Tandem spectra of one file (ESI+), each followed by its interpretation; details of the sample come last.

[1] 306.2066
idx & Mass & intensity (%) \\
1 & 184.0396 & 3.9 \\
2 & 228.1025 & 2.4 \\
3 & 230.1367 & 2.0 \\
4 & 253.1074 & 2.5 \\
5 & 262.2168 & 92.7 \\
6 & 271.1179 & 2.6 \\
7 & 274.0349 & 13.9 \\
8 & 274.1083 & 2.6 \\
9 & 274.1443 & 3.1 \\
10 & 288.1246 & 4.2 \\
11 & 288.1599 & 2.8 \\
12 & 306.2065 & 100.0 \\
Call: Ion formula C18H28NO3+; adduct and structure open. Confidence 0.91. Retention 3.8 min.
Peak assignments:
  306.2065 precursor
  262.2168 C17H28NO+ (loss of CO2)

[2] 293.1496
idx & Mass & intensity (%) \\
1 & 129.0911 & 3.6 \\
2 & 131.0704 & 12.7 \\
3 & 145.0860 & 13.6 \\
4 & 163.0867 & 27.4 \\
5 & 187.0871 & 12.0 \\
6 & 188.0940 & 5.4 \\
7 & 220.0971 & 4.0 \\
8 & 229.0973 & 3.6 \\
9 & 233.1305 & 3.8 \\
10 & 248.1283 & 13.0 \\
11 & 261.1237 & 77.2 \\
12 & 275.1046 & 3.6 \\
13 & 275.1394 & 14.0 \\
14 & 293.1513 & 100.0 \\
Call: Ion formula C15H21N2O4+; adduct and structure open. Confidence 0.99. Retention 3.8 min.
Peak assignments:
  293.1513 precursor
  275.1394 C15H19N2O3+ (loss of H2O)
  261.1237 C14H17N2O3+ (loss of CH4O)
  248.1283 C14H18NO3+ (loss of CH3NO)
  229.0973 C13H13N2O2+ (loss of C2H8O2)
  220.0971 C12H14NO3+ (loss of C3H7NO)
  187.0871 C11H11N2O+
  163.0867 C9H11N2O+
  145.0860 C7H13O3+
  131.0704 C6H11O3+
  129.0911 C7H13O2+

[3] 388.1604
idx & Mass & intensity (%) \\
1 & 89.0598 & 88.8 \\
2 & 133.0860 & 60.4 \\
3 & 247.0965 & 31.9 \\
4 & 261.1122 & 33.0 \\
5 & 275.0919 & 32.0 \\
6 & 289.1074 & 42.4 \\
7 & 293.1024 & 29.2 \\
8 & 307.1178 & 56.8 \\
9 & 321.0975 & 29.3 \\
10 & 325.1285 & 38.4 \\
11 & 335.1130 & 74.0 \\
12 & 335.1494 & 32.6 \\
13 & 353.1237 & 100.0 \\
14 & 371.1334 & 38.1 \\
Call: Ion C17H26NO9+, likely [M+NH4]+ of C17H22O9; structure open. Confidence 0.97. Retention 3.8 min.
Peak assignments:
  371.1334 C17H23O9+ (loss of NH3)
  353.1237 C17H21O8+ (loss of H2O + NH3)
  335.1130 C17H19O7+ (loss of 2 H2O + NH3)
  325.1285 C16H21O7+ (loss of CH5NO2)
  321.0975 C16H17O7+ (loss of CH9NO2)
  307.1178 C16H19O6+ (loss of CH7NO3)
  293.1024 C15H17O6+ (loss of C2H9NO3)
  289.1074 C16H17O5+ (loss of CH9NO4)
  275.0919 C15H15O5+
  261.1122 C15H17O4+
  247.0965 C14H15O4+
  133.0860 C6H13O3+
  89.0598 C4H9O2+

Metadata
MS platform: Q Exactive
Study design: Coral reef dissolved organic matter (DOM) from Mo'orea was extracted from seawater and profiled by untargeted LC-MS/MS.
Method: Q Exactive LC-MS/MS, PPL extract
Run type: standard
Study: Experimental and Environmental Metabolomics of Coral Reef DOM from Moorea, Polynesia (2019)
